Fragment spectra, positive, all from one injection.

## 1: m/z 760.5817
140.0641:7, 184.0724:100 [C5H15NO4P+], 184.1093:10 [C6H19NO3P+], 185.0725:23, 322.0485:7, 333.1700:7 [C19H25O5+], 363.2739:7, 365.1342:19 [C15H26O8P+], 366.1379:9, 419.1857:9, 420.1726:7, 426.1430:10, 496.3493:8, 760.5731:14 [C42H83NO8P+ (precursor)]
Result: Lipid: PC 34:1 (C42H82NO8P, [M+H]+). Sum composition; the individual chains are not resolved. Retention time: 6.9 min.

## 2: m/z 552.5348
250.2526:7 [C17H32N+], 252.2670:17 [C17H34N+], 253.2666:6, 264.2669:100 [C18H34N+], 265.2720:17, 266.2708:7, 270.2785:4 [C17H36NO+], 278.2830:6 [C19H36N+], 279.2899:5, 282.2787:43 [C18H36NO+], 283.2796:4, 516.5169:4, 550.5777:6, 550.6306:8
Result: Fragments are those of a ceramide. Mass fits Cer 18:1;O2/17:0, C35H69NO3, as [M+H]+. Double-bond positions are not determined. Retention time: 11.8 min.

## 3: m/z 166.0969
107.0607:15 [C6H7N2+ (loss of C2H5NO)], 108.0635:12, 120.0565:8, 123.0804:16, 124.0862:100 [C6H10N3+ (loss of C2H2O)], 125.0892:14, 132.0721:9, 135.0725:6, 138.0786:8, 146.0916:7
Result: Likely formula C8H11N3O ([M+H]+, ion C8H12N3O+). Retention time: 11.5 min.
Ranked candidates for C8H11N3O [M+H]+: 0.15 N-(4,6-dimethylpyrimidin-2-yl)acetamide, CC(=O)Nc1nc(C)cc(C)n1; 0.85 none of these

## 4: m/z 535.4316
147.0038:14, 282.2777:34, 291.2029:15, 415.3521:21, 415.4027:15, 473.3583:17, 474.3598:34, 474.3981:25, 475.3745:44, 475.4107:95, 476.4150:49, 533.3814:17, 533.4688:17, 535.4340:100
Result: Not annotated. Retention time: 9.8 min.

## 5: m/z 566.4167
179.0654:14, 197.0788:11 [C10H13O4+], 198.0840:10, 207.0639:14 [C11H11O4+], 235.0546:13, 239.0979:11, 307.2567:14, 425.3971:100 [C27H53O3+], 426.4004:50, 503.3419:12, 506.3713:10, 563.3522:21, 563.4113:11, 564.3616:13
Result: lysophosphatidylethanolamine; LPE 24:0; C29H60NO7P; [M+H]+. The spectrum gives chain length, not branching or attachment site. Retention time: 9.2 min.

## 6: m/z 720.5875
167.9388:9, 184.0727:100 [C5H15NO4P+], 185.0749:19, 186.0719:8, 242.9341:8, 254.8255:15, 277.1755:8, 337.2099:10, 351.2319:10, 365.1557:9, 366.2886:11, 369.0903:8, 608.3968:9, 659.3037:9
Result: [M+H]+ of PC O-32:0, C40H82NO7P (rule-based lipid annotation). Retention time: 8.4 min.

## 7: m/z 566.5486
226.9501:11, 252.2644:7, 264.2677:100 [C18H34N+], 265.2683:14, 281.2950:8, 282.2773:13 [C18H36NO+], 284.2886:10, 299.3051:7, 300.2870:8 [C18H38NO2+], 308.2972:8, 548.5400:29 [C36H70NO2+ (loss of H2O)], 549.5402:21, 563.5430:12, 564.5539:8
Result: Level 3: Cer 18:1;O2/18:0 | C36H71NO3 | [M+H]+. Retention time: 12.4 min.

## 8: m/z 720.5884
112.0738:6, 184.0719:100 [C5H15NO4P+], 185.0773:21, 255.1365:6, 270.7986:6, 277.1258:5, 279.1648:6, 299.2567:6 [C18H35O3+], 315.8250:6, 336.2832:6, 363.2928:6, 577.5250:10, 718.4485:8, 720.5851:12 [C40H83NO7P+ (precursor)]
Result: Lipid: PC O-32:0 (C40H82NO7P, [M+H]+). Sum composition; the individual chains are not resolved. Retention time: 8.9 min.

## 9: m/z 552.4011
69.0222:9, 102.0935:7, 104.1075:37 [C5H14NO+], 104.1261:9, 107.0861:7 [C8H11+], 184.0726:100 [C5H15NO4P+], 233.0912:11 [C10H18O4P+], 243.1043:8, 353.2695:11, 409.3638:8 [C26H49O3+], 454.3309:8, 475.3069:7, 534.3955:15, 552.3975:10 [C28H59NO7P+ (precursor)]
Result: LPC 20:0, C28H58NO7P, [M+H]+; lysophosphatidylcholine by its class-specific fragments. Retention time: 8.0 min.

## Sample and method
Sample origin: Homo sapiens
MS platform: maXis
Dose: pH 5
Material: cystic fibrosis sputum
Treatment: culture in medium at set pH
Clinical group: cystic fibrosis
Project: WinCF pH Experiment Dec 2015
Tags: Cystic Fibrosis
